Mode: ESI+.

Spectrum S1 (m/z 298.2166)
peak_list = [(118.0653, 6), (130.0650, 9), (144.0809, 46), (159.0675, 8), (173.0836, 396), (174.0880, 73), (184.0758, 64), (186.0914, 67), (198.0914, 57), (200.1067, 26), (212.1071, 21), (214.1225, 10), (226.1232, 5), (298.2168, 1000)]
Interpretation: Ion C20H28NO+, likely [M+H]+ of C20H27NO; structure open. Likely class: Quinolines and derivatives. RT 705 s.
Peak formulas, by exact mass: 298.2168 precursor | 212.1071 C14H14NO+ | 200.1067 C13H14NO+ | 198.0914 C13H12NO+ | 186.0914 C12H12NO+ | 184.0758 C12H10NO+ | 173.0836 C11H11NO+• | 144.0809 C10H10N+
Ranked candidates for C20H27NO [M+H]+: 0.08 2-dec-2-enyl-3-methyl-1H-quinolin-4-one, CCCCCCCC=CCc1[nH]c2ccccc2c(=O)c1C (in silico) | 0.07 3-ethyl-2-non-2-enyl-1H-quinolin-4-one, CCCCCCC=CCc1[nH]c2ccccc2c(=O)c1CC | 0.04 1,3-dimethyl-2-[(E)-non-2-enyl]quinolin-4-one, CCCCCCC=CCc1c(C)c(=O)c2ccccc2n1C | 0.81 not listed

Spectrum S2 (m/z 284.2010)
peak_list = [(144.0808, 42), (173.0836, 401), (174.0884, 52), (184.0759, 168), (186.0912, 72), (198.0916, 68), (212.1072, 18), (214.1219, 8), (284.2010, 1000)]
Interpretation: Formula C19H25NO ([M+H]+), rings plus double bonds: 8. No structure assigned. RT 705 s.
Peak formulas, by exact mass: 284.2010 precursor | 212.1072 C14H14NO+ | 198.0916 C13H12NO+ | 186.0912 C12H12NO+ | 184.0759 C12H10NO+ | 173.0836 C11H11NO+• | 144.0808 C10H10N+

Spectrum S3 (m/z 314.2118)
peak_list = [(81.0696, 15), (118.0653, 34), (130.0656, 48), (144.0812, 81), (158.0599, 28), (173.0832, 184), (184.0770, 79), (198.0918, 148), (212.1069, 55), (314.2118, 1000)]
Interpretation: Best formula C20H27NO2 as [M+H]+; not identified further. RT 713 s.
Peak formulas, by exact mass: 314.2118 precursor | 212.1069 C14H14NO+ | 198.0918 C13H12NO+ | 173.0832 C11H11NO+• | 158.0599 C10H8NO+ | 144.0812 C10H10N+ | 130.0656 C9H8N+ | 118.0653 C8H8N+ | 81.0696 C6H9+

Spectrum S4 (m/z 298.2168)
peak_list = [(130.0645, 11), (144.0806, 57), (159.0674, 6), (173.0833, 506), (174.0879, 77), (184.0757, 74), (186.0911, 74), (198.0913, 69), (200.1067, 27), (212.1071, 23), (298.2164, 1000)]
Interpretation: Ion C20H28NO+, likely [M+H]+ of C20H27NO; structure open. Likely class: Quinolines and derivatives. RT 718 s.
Peak formulas, by exact mass: 298.2164 precursor | 212.1071 C14H14NO+ | 200.1067 C13H14NO+ | 198.0913 C13H12NO+ | 186.0911 C12H12NO+ | 184.0757 C12H10NO+ | 173.0833 C11H11NO+• | 144.0806 C10H10N+
Ranked candidates for C20H27NO [M+H]+: 0.08 2-dec-2-enyl-3-methyl-1H-quinolin-4-one, CCCCCCCC=CCc1[nH]c2ccccc2c(=O)c1C (in silico) | 0.07 3-ethyl-2-non-2-enyl-1H-quinolin-4-one, CCCCCCC=CCc1[nH]c2ccccc2c(=O)c1CC | 0.04 1,3-dimethyl-2-[(E)-non-2-enyl]quinolin-4-one, CCCCCCC=CCc1c(C)c(=O)c2ccccc2n1C | 0.81 not listed

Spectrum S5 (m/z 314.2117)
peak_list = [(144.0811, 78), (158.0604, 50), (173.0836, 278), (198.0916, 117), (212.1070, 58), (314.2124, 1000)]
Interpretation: Ion C20H28NO2+, likely [M+H]+ of C20H27NO2; structure open. Likely class: Quinolines and derivatives. RT 728 s.
Peak formulas, by exact mass: 314.2124 precursor | 212.1070 C14H14NO+ | 198.0916 C13H12NO+ | 173.0836 C11H11NO+• | 158.0604 C10H8NO+ | 144.0811 C10H10N+
Ranked candidates for C20H27NO2 [M+H]+: 0.36 1-methoxy-3-methyl-2-[(E)-non-2-enyl]quinolin-4-one, CCCCCCC=CCc1c(C)c(=O)c2ccccc2n1OC | 0.14 3-ethyl-2-[(E)-1-hydroxynon-2-enyl]-1H-quinolin-4-one, CCCCCCC=CC(O)c1[nH]c2ccccc2c(=O)c1CC | 0.07 CCCCC(O)CCC=CCc1[nH]c2ccccc2c(=O)c1C (in silico) | 0.43 not listed

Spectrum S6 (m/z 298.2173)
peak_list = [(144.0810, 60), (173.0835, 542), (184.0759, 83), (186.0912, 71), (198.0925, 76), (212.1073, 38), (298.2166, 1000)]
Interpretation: Ion C20H28NO+, likely [M+H]+ of C20H27NO; structure open. Likely class: Quinolines and derivatives. RT 735 s.
Peak formulas, by exact mass: 298.2166 precursor | 212.1073 C14H14NO+ | 186.0912 C12H12NO+ | 184.0759 C12H10NO+ | 173.0835 C11H11NO+• | 144.0810 C10H10N+
Ranked candidates for C20H27NO [M+H]+: 0.08 2-dec-2-enyl-3-methyl-1H-quinolin-4-one, CCCCCCCC=CCc1[nH]c2ccccc2c(=O)c1C (in silico) | 0.07 3-ethyl-2-non-2-enyl-1H-quinolin-4-one, CCCCCCC=CCc1[nH]c2ccccc2c(=O)c1CC | 0.04 1,3-dimethyl-2-[(E)-non-2-enyl]quinolin-4-one, CCCCCCC=CCc1c(C)c(=O)c2ccccc2n1C | 0.81 not listed

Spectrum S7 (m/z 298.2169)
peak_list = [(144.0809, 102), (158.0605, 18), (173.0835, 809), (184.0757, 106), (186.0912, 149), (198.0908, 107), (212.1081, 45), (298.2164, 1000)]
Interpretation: Ion C20H28NO+, likely [M+H]+ of C20H27NO; structure open. Likely class: Quinolines and derivatives. RT 736 s.
Peak formulas, by exact mass: 298.2164 precursor | 198.0908 C13H12NO+ | 186.0912 C12H12NO+ | 184.0757 C12H10NO+ | 173.0835 C11H11NO+• | 144.0809 C10H10N+
Ranked candidates for C20H27NO [M+H]+: 0.08 2-dec-2-enyl-3-methyl-1H-quinolin-4-one, CCCCCCCC=CCc1[nH]c2ccccc2c(=O)c1C (in silico) | 0.07 3-ethyl-2-non-2-enyl-1H-quinolin-4-one, CCCCCCC=CCc1[nH]c2ccccc2c(=O)c1CC | 0.04 1,3-dimethyl-2-[(E)-non-2-enyl]quinolin-4-one, CCCCCCC=CCc1c(C)c(=O)c2ccccc2n1C | 0.81 not listed

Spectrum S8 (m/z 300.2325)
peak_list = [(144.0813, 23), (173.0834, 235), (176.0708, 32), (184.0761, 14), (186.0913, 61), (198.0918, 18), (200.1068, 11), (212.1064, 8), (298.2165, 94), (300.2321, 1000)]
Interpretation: Ion C20H30NO+, likely [M+H]+ of C20H29NO; structure open. Likely class: Quinolines and derivatives. RT 737 s.
Peak formulas, by exact mass: 300.2321 precursor | 200.1068 C13H14NO+ | 186.0913 C12H12NO+ | 173.0834 C11H11NO+• | 144.0813 C10H10N+
Ranked candidates for C20H29NO [M+H]+: 0.19 2-decyl-3-methyl-1H-quinolin-4-one, CCCCCCCCCCc1[nH]c2ccccc2c(=O)c1C (in silico) | 0.04 2-Undecyl-4(1H)-quinolinone, CCCCCCCCCCCc1cc(=O)c2ccccc2[nH]1 | 0.04 CCCCCCCCCCc1cc(OC)c2ccccc2n1 | 0.04 2-(6,7-dimethyloctyl)-3-methyl-1H-quinolin-4-one, Cc1c(CCCCCC(C)C(C)C)[nH]c2ccccc2c1=O | 0.03 1-methyl-2-n-decylquinolin-4(1h)-one, CCCCCCCCCCc1cc(=O)c2ccccc2n1C | 0.66 not listed

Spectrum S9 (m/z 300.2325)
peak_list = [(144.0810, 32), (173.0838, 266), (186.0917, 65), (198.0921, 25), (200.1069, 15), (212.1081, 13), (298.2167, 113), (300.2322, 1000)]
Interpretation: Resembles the [M+H]+ spectrum of HMNQ (CCCCCCCCCc1nc2ccccc2c(O)c1C, m/z 286.2165); the precursor differs by +CH2. Ion C20H30NO+, neutral C20H29NO. Likely change: one more CH2 (methylated form or homolog). The link is tentative. RT 740 s.
Peak formulas, by exact mass: 300.2322 precursor | 200.1069 C13H14NO+ | 186.0917 C12H12NO+ | 173.0838 C11H11NO+• | 144.0810 C10H10N+

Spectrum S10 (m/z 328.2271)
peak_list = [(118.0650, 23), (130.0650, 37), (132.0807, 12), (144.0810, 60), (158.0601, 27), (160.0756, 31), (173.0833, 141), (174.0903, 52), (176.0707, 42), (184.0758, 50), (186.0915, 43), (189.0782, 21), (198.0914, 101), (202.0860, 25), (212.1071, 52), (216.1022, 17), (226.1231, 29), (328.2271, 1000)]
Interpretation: Formula only (level 4): C21H29NO2, [M+H]+. RT 744 s.
Peak formulas, by exact mass: 328.2271 precursor | 226.1231 C15H16NO+ | 216.1022 C13H14NO2+ | 212.1071 C14H14NO+ | 202.0860 C12H12NO2+ | 198.0914 C13H12NO+ | 189.0782 C11H11NO2+• | 186.0915 C12H12NO+ | 184.0758 C12H10NO+ | 176.0707 C10H10NO2+ | 174.0903 C11H12NO+ | 173.0833 C11H11NO+• | 160.0756 C10H10NO+ | 158.0601 C10H8NO+ | 144.0810 C10H10N+ | 132.0807 C9H10N+ | 130.0650 C9H8N+ | 118.0650 C8H8N+

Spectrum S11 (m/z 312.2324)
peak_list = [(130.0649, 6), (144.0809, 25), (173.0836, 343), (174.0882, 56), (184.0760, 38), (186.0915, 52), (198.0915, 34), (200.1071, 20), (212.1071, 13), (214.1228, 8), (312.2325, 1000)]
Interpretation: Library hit: CCCCCCCCC=CCc1[nH]c2ccccc2c(=O)c1C; C21H29NO; [M+H]+. Chain, branch and double-bond positions are not determined. RT 753 s.
Peak formulas, by exact mass: 312.2325 precursor | 214.1228 C14H16NO+ | 212.1071 C14H14NO+ | 200.1071 C13H14NO+ | 198.0915 C13H12NO+ | 186.0915 C12H12NO+ | 184.0760 C12H10NO+ | 173.0836 C11H11NO+• | 144.0809 C10H10N+ | 130.0649 C9H8N+

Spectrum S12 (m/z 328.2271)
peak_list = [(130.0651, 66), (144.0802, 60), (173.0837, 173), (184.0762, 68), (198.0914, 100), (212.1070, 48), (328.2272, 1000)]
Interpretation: C21H30NO2+ fits the precursor and fragments; [M+H]+ of C21H29NO2. Structure not assigned. RT 761 s.
Peak formulas, by exact mass: 328.2272 precursor | 212.1070 C14H14NO+ | 198.0914 C13H12NO+ | 184.0762 C12H10NO+ | 173.0837 C11H11NO+• | 144.0802 C10H10N+ | 130.0651 C9H8N+

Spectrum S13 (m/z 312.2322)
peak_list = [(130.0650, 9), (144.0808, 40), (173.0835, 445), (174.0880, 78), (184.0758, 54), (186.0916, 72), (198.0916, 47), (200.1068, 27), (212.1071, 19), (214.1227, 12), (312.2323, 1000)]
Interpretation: [M+H]+ of C21H29NO; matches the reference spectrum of CCCCCCCCC=CCc1[nH]c2ccccc2c(=O)c1C. Branching and double-bond position are not determined by this spectrum. RT 766 s.
Peak formulas, by exact mass: 312.2323 precursor | 214.1227 C14H16NO+ | 212.1071 C14H14NO+ | 200.1068 C13H14NO+ | 198.0916 C13H12NO+ | 186.0916 C12H12NO+ | 184.0758 C12H10NO+ | 173.0835 C11H11NO+• | 144.0808 C10H10N+ | 130.0650 C9H8N+

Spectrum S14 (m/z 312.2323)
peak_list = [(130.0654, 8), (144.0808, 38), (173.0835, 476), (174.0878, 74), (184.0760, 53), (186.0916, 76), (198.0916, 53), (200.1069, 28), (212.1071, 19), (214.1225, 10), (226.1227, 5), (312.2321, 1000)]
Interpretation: C21H29NO, [M+H]+, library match (level 2). SMILES C(CCC=CCc1[nH]c2ccccc2c(=O)c1C)CCCCC Chain, branch and double-bond positions are not determined. RT 768 s.
Peak formulas, by exact mass: 312.2321 precursor | 214.1225 C14H16NO+ | 212.1071 C14H14NO+ | 200.1069 C13H14NO+ | 198.0916 C13H12NO+ | 186.0916 C12H12NO+ | 184.0760 C12H10NO+ | 173.0835 C11H11NO+• | 144.0808 C10H10N+ | 130.0654 C9H8N+

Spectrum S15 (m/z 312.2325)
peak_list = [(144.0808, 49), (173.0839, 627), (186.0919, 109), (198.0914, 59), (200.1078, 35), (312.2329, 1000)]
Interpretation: Ion C21H30NO+, likely [M+H]+ of C21H29NO; structure open. Likely class: Quinolines and derivatives. RT 785 s.
Peak formulas, by exact mass: 312.2329 precursor | 200.1078 C13H14NO+ | 198.0914 C13H12NO+ | 186.0919 C12H12NO+ | 173.0839 C11H11NO+• | 144.0808 C10H10N+
Ranked candidates for C21H29NO [M+H]+: 0.15 CCCCCCC=CCCCc1cc(=O)c2ccccc2n1C (in silico) | 0.10 CCCCCCCCC=CCc1[nH]c2ccccc2c(=O)c1C | 0.75 not listed

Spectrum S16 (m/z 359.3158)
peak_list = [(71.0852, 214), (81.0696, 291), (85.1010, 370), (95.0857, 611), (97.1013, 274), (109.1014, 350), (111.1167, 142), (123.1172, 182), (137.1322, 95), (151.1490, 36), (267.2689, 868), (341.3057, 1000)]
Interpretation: Tentative: MG 18:0 (C21H42O4, [M+H]+). Belongs to monoacylglycerol. RT 974 s.
Peak formulas, by exact mass: 341.3057 C21H41O3+ | 267.2689 C18H35O+ | 151.1490 C11H19+ | 137.1322 C10H17+ | 123.1172 C9H15+ | 111.1167 C8H15+ | 109.1014 C8H13+ | 97.1013 C7H13+ | 95.0857 C7H11+ | 85.1010 C6H13+ | 81.0696 C6H9+ | 71.0852 C5H11+

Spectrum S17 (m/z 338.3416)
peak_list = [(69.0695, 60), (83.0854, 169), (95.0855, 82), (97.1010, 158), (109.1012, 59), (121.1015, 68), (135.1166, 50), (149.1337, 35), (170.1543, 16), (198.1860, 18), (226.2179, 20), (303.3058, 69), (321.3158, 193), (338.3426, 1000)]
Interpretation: Ion formula C22H44NO+; adduct and structure open. Likely class: Fatty Acyls. RT 1062 s.
Peak formulas, by exact mass: 338.3426 precursor | 321.3158 C22H41O+ | 198.1860 C12H24NO+ | 170.1543 C10H20NO+ | 135.1166 C10H15+ | 121.1015 C9H13+ | 109.1012 C8H13+ | 97.1010 C7H13+ | 95.0855 C7H11+ | 83.0854 C6H11+ | 69.0695 C5H9+

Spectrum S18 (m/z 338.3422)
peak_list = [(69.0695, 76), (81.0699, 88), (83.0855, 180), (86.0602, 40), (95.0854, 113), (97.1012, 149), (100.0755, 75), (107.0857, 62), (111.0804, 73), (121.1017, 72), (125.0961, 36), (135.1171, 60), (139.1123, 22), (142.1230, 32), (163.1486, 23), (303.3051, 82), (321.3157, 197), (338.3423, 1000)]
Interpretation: C22H43NO, [M+H]+: FA 22:1 amide or an isomer (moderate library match). The chain is known only by its carbons and double bonds. Compound class: fatty acid amide. RT 1077 s.
Peak formulas, by exact mass: 338.3423 precursor | 321.3157 C22H41O+ | 303.3051 C22H39+ | 163.1486 C12H19+ | 139.1123 C9H15O+ | 135.1171 C10H15+ | 125.0961 C8H13O+ | 121.1017 C9H13+ | 111.0804 C7H11O+ | 107.0857 C8H11+ | 100.0755 C5H10NO+ | 97.1012 C7H13+ | 95.0854 C7H11+ | 83.0855 C6H11+ | 81.0699 C6H9+ | 69.0695 C5H9+

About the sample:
Species: Burkholderia thailandensis
MS platform: impact II
Preparation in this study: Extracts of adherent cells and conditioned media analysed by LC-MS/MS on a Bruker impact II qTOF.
Material: bacterial culture extract
Strain: E264
Project: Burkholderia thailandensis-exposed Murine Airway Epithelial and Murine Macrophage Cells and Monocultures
